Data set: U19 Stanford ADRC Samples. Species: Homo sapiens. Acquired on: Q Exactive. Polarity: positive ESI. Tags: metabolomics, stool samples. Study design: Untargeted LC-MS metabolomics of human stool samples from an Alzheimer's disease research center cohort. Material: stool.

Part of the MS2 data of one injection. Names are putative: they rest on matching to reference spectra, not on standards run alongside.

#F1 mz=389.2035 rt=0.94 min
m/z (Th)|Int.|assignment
71.0860|3|
72.0811|14|C4H10N+
83.0606|21|C4H7N2+
84.0446|69|C4H6NO+
85.0479|4|
86.0966|96|C5H12N+
87.0998|3|
101.0711|8|C4H9N2O+
102.0552|16|C4H8NO2+
129.0662|44|C5H9N2O2+
129.1024|10|C6H13N2O+
130.0502|6|C5H8NO3+
132.1023|100|C6H14NO2+
133.1055|4|
147.0767|5|C5H11N2O3+
149.0236|25|C8H5O3+
167.0818|14|C8H11N2O2+
178.0502|6|C9H8NO3+
195.0769|19|C9H11N2O3+
196.0801|5|
197.1291|17|C10H17N2O2+
212.1034|52|C9H14N3O3+
213.0874|14|C9H13N2O4+
213.1067|4|
223.0716|5|
230.1135|9|C9H16N3O4+
240.0981|41|C10H14N3O4+
241.0822|19|C10H13N2O5+
243.1342|15|C11H19N2O4+
258.1089|19|C10H16N3O5+
271.1398|4|
305.1474|6|
354.1665|6|C16H24N3O6+ (loss of H2O + NH3)
371.1931|36|C16H27N4O6+ (loss of H2O)
372.1961|6|
389.2040|7|precursor
Call: Likely formula C16H28N4O7 ([M+H]+, ion C16H29N4O7+). Class: Carboxylic acids and derivatives. (p = 0.98).
Chance of each structure for C16H28N4O7 [M+H]+: Gln-Glu-Leu, CC(C)CC(NC(=O)C(CCC(=O)O)NC(=O)C(N)CCC(N)=O)C(=O)O: 34%; Gln-Glu-Ile, CCC(C)C(NC(=O)C(CCC(=O)O)NC(=O)C(N)CCC(N)=O)C(=O)O: 9%; Glu-Gln-Leu, CC(C)CC(NC(=O)C(CCC(N)=O)NC(=O)C(N)CCC(=O)O)C(=O)O: 8%; something else: 49%

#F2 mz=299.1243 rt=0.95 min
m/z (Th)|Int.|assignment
70.0655|19|C4H8N+
72.0811|13|C4H10N+
81.0336|6|C5H5O+
86.0966|36|C5H12N+
87.0442|27|C4H7O2+
89.0598|17|C4H9O2+
90.0551|7|C3H8NO2+
112.0758|6|C6H10NO+
116.0709|54|C5H10NO2+
125.0236|6|C6H5O3+
133.0862|10|C6H13O3+
140.0710|6|C7H10NO2+
146.0966|9|C10H12N+
148.0758|8|C9H10NO+
156.1385|9|
157.1336|6|
160.0758|8|C10H10NO+
166.0865|8|C9H12NO2+
178.0868|27|C10H12NO2+
185.1291|6|C9H17N2O2+
187.1077|13|C8H15N2O3+
194.0817|55|C10H12NO3+
196.0973|9|C10H14NO3+
203.0821|11|C11H11N2O2+ (loss of C2H8O4)
204.0659|13|C11H10NO3+ (loss of C2H9NO3)
218.0813|6|C12H12NO3+ (loss of CH7NO3)
221.0924|38|C11H13N2O3+ (loss of C2H6O3)
222.0764|100|C11H12NO4+ (loss of C2H7NO2)
223.0796|10|
236.0920|27|C12H14NO4+ (loss of CH5NO2)
239.1029|34|C11H15N2O4+ (loss of C2H4O2)
246.0764|41|C13H12NO4+ (loss of 2 H2O + NH3)
264.0868|83|C13H14NO5+ (loss of H2O + NH3)
265.0898|12|
282.0981|8|C13H16NO6+ (loss of NH3)
283.1751|10|
Call: Tentative composition C13H19N2O6+. (p = 0.74).
Chance of each structure for C13H15NO6 [M+NH4]+: O=C(O)CCc1cc(O)c2n(c1=O)C(C(=O)O)CCC2: 16%; something else: 84%

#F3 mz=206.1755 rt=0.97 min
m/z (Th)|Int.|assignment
69.0340|6|C4H5O+
70.0656|9|
71.0495|8|C4H7O+
81.0338|6|C5H5O+
81.0700|9|C6H9+
84.9600|12|
85.0650|11|C5H9O+
87.0441|7|C4H7O2+
97.1014|11|C7H13+
99.0441|9|C5H7O2+
101.0234|13|
101.0601|6|C5H9O2+
107.0731|14|
107.0856|14|C8H11+ (loss of C2H13NO3)
108.0810|6|
111.0441|12|
120.0808|9|
122.0606|11|
122.0965|6|
125.0599|13|
125.0964|43|C8H13O+ (loss of C2H11NO2)
127.0757|8|
143.1070|100|C8H15O2+ (loss of C2H9NO)
143.9974|6|
144.1104|7|
146.0602|31|
153.0547|7|
155.1070|16|
160.0760|13|
161.0713|7|
161.1073|7|
162.0914|11|
171.0655|13|
189.1034|8|
189.1123|7|
190.0864|9|
Call: Likely formula C10H20O3 ([M+NH4]+, ion C10H24NO3+). (p = 0.93)

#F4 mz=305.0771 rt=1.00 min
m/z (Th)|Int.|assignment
56.0500|4|
70.0655|3|
72.0811|6|
74.0604|4|
81.0337|3|
85.0398|4|C3H5N2O+
86.0966|36|
88.0395|5|C3H6NO2+
100.0757|4|
104.0529|3|
116.0709|5|
127.0393|3|
127.0505|8|C5H7N2O2+
129.1026|18|
132.1022|18|
134.0275|2|
143.1181|6|
145.0612|7|
145.0975|6|
150.0586|6|
159.1129|2|
173.0559|4|C6H9N2O4+
173.0922|6|
189.1239|6|
213.0662|13|C12H9N2O2+ (loss of C2H4O4)
225.0660|2|
240.1342|7|
241.0610|40|C13H9N2O3+ (loss of CH2O2 + H2O)
242.0649|5|
260.0667|3|
260.1762|3|
269.0559|100|C14H9N2O4+ (loss of 2 H2O)
270.0594|15|
287.0665|82|C14H11N2O5+ (loss of H2O)
288.0703|12|
305.0770|6|precursor
Call: Likely formula C14H12N2O6 ([M+H]+, ion C14H13N2O6+). (p = 0.95).
Chance of each structure for C14H12N2O6 [M+H]+: O=C(O)C1Cc2cc3c(cc2NC1=O)NC(=O)C(C(=O)O)C3: 10%; something else: 90%

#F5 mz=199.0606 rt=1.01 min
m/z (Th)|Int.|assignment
67.0547|2|C5H7+
81.0702|2|
85.0286|5|
93.0702|4|
95.0492|26|C6H7O+
97.0650|4|
109.0652|3|
111.0809|2|
121.0653|2|
123.0443|19|C7H7O2+ (loss of C2H4O3)
127.0395|4|C6H7O3+ (loss of C3H4O2)
128.9511|5|
131.9748|3|
135.0811|3|
137.0603|3|
139.0760|2|
140.0472|100|C7H8O3+•
140.0713|3|
141.0505|8|
145.0501|2|
152.0712|2|
153.0917|4|
154.0864|9|
155.0705|24|C8H11O3+ (loss of CO2)
156.0736|2|
163.0758|2|
164.0711|3|
167.0345|2|C8H7O4+ (loss of CH4O)
181.0496|5|C9H9O4+ (loss of H2O)
181.0866|3|
182.0454|7|
182.0820|7|
199.0609|3|precursor
Call: Tentative: Syringic acid (C9H10O5, [M+H]+), c1(O)c(OC)cc(C(=O)O)cc1OC, or a close isomer. Belongs to Benzenoids / Benzene and substituted derivatives.

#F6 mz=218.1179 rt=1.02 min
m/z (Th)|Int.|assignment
60.0448|1|C2H6NO+
67.0546|1|C5H7+
71.0495|1|C4H7O+
72.0811|2|C4H10N+
74.0603|1|C3H8NO+
81.0700|1|C6H9+
86.0601|3|C4H8NO+
86.0966|1|C5H12N+
87.0442|1|C4H7O2+
91.0543|1|C7H7+
95.0493|2|C6H7O+
97.0650|1|C6H9O+
100.0758|11|C5H10NO+
101.0600|1|C5H9O2+
109.0651|1|C7H9O+
111.0805|1|C7H11O+
121.0651|1|C8H9O+ (loss of C5H7NO)
132.1022|1|
137.0602|4|C8H9O2+ (loss of C5H7N)
137.0964|1|C9H13O+ (loss of C4H3NO)
139.0761|1|C8H11O2+ (loss of C5H5N)
154.0866|2|C8H12NO2+ (loss of C5H4)
155.0706|2|
155.1068|1|
165.0549|1|
165.0913|1|C10H13O2+ (loss of C3H3N)
172.1125|1|C12H14N+ (loss of CH2O2)
173.0811|1|
173.1288|1|
174.1127|1|
183.1021|1|
185.0813|1|
200.1290|1|
201.0758|1|
201.1119|1|
218.1179|100|precursor
Call: Composition C13H16NO2+; not identified further. (p = 1.00).
Chance of each structure for C13H15NO2 [M+H]+: Securinine, O=C1C=C2C=CC3CC2(O1)C1CCCCN31: 27%; something else: 73%

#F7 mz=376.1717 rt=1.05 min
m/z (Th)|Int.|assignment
70.0655|5|C4H8N+
72.0811|7|C4H10N+
84.0446|27|C4H6NO+
85.0286|9|C4H5O2+
86.0966|75|C5H12N+
88.0394|22|C3H6NO2+
95.0492|5|C6H7O+
98.0239|8|C4H4NO2+
102.0551|33|C4H8NO2+
104.0530|5|
123.0444|8|C7H7O2+
132.1023|48|C6H14NO2+
133.0611|7|C4H9N2O3+
140.0473|27|C7H8O3+•
150.0588|8|
154.0500|5|C7H8NO3+
155.0706|38|C8H11O3+
157.0611|8|C6H9N2O3+
172.0607|7|C7H10NO4+
181.0611|49|C8H9N2O3+
182.0647|6|
183.1132|6|C9H15N2O2+
185.0563|6|C7H9N2O4+
187.1082|7|C8H15N2O3+
189.1240|7|C8H17N2O3+
197.1292|6|C10H17N2O2+
199.0607|62|C9H11O5+
199.0718|23|C8H11N2O4+
200.0558|5|C8H10NO5+
201.1236|8|C9H17N2O3+
217.0822|100|C8H13N2O5+
218.0858|10|
227.0667|6|C9H11N2O5+
243.1342|7|C11H19N2O4+
245.0772|67|C9H13N2O6+
294.1455|4|C14H20N3O4+ (loss of CH6O4)
Call: Likely formula C15H25N3O8 ([M+H]+, ion C15H26N3O8+). Class: Polypeptides. (p = 0.98)

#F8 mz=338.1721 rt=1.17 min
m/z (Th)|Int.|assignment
70.0655|5|C4H8N+
72.0811|25|C4H10N+
74.0603|3|
81.0336|6|C5H5O+
83.0493|4|
84.0445|4|
84.0808|4|C5H10N+
86.0965|3|
87.0554|4|
96.0443|4|
111.0443|22|C6H7O2+
111.0807|3|
115.0506|4|
116.0707|4|
118.0865|4|
120.0811|24|C8H10N+
123.0442|4|
129.1025|100|C6H13N2O+
130.1061|7|
136.0761|31|C8H10NO+
147.0444|5|C9H7O2+
157.0973|23|C7H13N2O2+
165.0549|24|C9H9O3+
166.0584|6|
166.0867|8|C9H12NO2+
177.1025|8|C10H13N2O+
182.0817|42|C9H12NO3+
221.1289|13|C12H17N2O2+
223.1078|4|
224.1106|3|
227.0640|6|
228.1230|3|
249.1245|3|
260.0672|5|
288.0618|4|
306.0708|3|
Call: Likely formula C16H23N3O5 ([M+H]+, ion C16H24N3O5+). (p = 0.96).
Chance of each structure for C16H23N3O5 [M+H]+: Gly-Val-Tyr, CC(C)C(NC(=O)CN)C(=O)NC(Cc1ccc(O)cc1)C(=O)O: 19%; Val-Gly-Tyr, CC(C)C(N)C(=O)NCC(=O)NC(Cc1ccc(O)cc1)C(=O)O: 4%; something else: 77%

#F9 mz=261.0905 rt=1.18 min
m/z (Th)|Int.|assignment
56.0500|27|C3H6N+
61.0112|8|C2H5S+
69.0339|6|C4H5O+
81.0339|8|C5H5O+
84.0446|79|C4H6NO+
86.0966|29|C5H12N+
99.0443|7|C5H7O2+
102.0552|17|C4H8NO2+
104.0530|36|C4H10NS+
108.0447|8|C6H6NO+
116.0708|5|C5H10NO2+
120.0812|6|C8H10N+
122.0605|5|C7H8NO+
122.0969|7|C8H12N+
126.0554|5|C6H8NO2+
130.0503|16|C5H8NO3+
132.1022|13|C6H14NO2+
133.0321|38|C5H9O2S+
139.0761|5|C8H11O2+
149.0967|4|
150.0586|91|C5H12NO2S+
151.0623|5|
167.0818|100|C8H11N2O2+ (loss of C2H6O2S)
168.0854|7|
195.0771|5|C9H11N2O3+ (loss of CH6OS)
198.1133|5|C10H16NO3+ (loss of HNOS)
213.0874|63|C9H13N2O4+ (loss of CH4S)
214.0911|6|
215.0853|9|C9H15N2O2S+ (loss of CH2O2)
216.0326|17|C8H10NO4S+ (loss of C2H7N)
225.0763|4|
226.0507|8|
227.0920|5|
244.0609|30|
245.0917|16|
261.0904|12|precursor
Call: Likely formula C10H16N2O4S ([M+H]+, ion C10H17N2O4S+). Class: Carboxylic acids and derivatives. (p = 0.81).
Chance of each structure for C10H16N2O4S [M+H]+: PyroGlu-Met, CSCCC(NC(=O)C1CCC(=O)N1)C(=O)O: 30%; something else: 70%

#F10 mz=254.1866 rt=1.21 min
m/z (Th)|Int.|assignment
95.0605|100|C5H7N2+
96.0638|5|
97.1012|2|
100.0394|4|
112.0871|89|C5H10N3+
113.0905|4|
158.1177|5|C8H16NO2+ (loss of C5H8N2)
218.1655|12|C13H20N3+ (loss of 2 H2O)
227.1756|11|C12H23N2O2+ (loss of HCN)
236.1760|60|C13H22N3O+ (loss of H2O)
237.1796|7|
254.1865|96|precursor
Call: Likely formula C13H23N3O2 ([M+H]+, ion C13H24N3O2+). Class: Fatty Acyls. (p = 0.97).
Chance of each structure for C13H23N3O2 [M+H]+: CCCCCC(O)CC(=O)NCCc1cnc[nH]1 (in silico): 13%; something else: 87%

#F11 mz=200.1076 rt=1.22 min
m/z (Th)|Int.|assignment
69.0702|1|C5H9+
86.0602|3|C4H8NO+
93.0573|6|C6H7N+•
93.0699|1|C7H9+
94.0652|7|C6H8N+
95.0492|4|C6H7O+
95.0856|1|C7H11+
97.0648|2|C6H9O+
102.0551|2|
106.0654|3|C7H8N+ (loss of C6H6O)
107.0493|20|C7H7O+ (loss of C6H7N)
109.0649|2|C7H9O+ (loss of C6H5N)
113.0598|1|
119.0858|1|C9H11+ (loss of C4H3NO)
121.0649|2|C8H9O+ (loss of C5H5N)
123.0806|2|C8H11O+ (loss of C5H3N)
125.0601|2|
128.9510|2|
131.9744|2|
135.0807|6|C9H11O+ (loss of C4H3N)
136.0841|1|
137.0600|2|
139.0757|3|
149.0600|1|
153.0912|2|
154.0863|2|
155.0706|2|
156.1021|1|
163.0755|1|
165.0910|1|
167.0702|3|
181.0859|1|
182.0969|2|C13H12N+ (loss of H2O)
183.0658|1|
185.0811|3|
200.1075|100|precursor
Call: Likely formula C13H13NO ([M+H]+, ion C13H14NO+). (p = 0.94)

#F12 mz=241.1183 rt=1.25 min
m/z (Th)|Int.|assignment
69.0703|4|C5H9+
70.0655|72|C4H8N+
73.0287|4|C3H5O2+
84.0445|40|C4H6NO+
86.0601|3|
86.0966|50|C5H12N+
89.0598|3|
98.0601|4|
99.0440|8|C5H7O2+
107.0856|4|C8H11+
109.0650|4|
112.0760|3|
123.0806|3|
129.0661|30|C5H9N2O2+
135.0808|4|
137.0602|4|
141.0662|3|
165.0909|3|
169.1340|6|C9H17N2O+ (loss of C2O3)
178.0864|3|
181.0974|34|C9H13N2O2+ (loss of C2H4O2)
182.0816|4|
182.1010|4|
195.0004|4|
195.1129|3|
196.0973|5|C10H14NO3+ (loss of CH3NO)
197.1290|100|C10H17N2O2+ (loss of CO2)
198.1328|4|
209.0924|42|C10H13N2O3+ (loss of CH4O)
210.0959|6|
219.0810|5|
224.1286|4|
225.0759|4|
225.1233|13|
237.0912|6|
241.1184|12|precursor
Call: Tentative composition C11H17N2O4+. (p = 0.76)
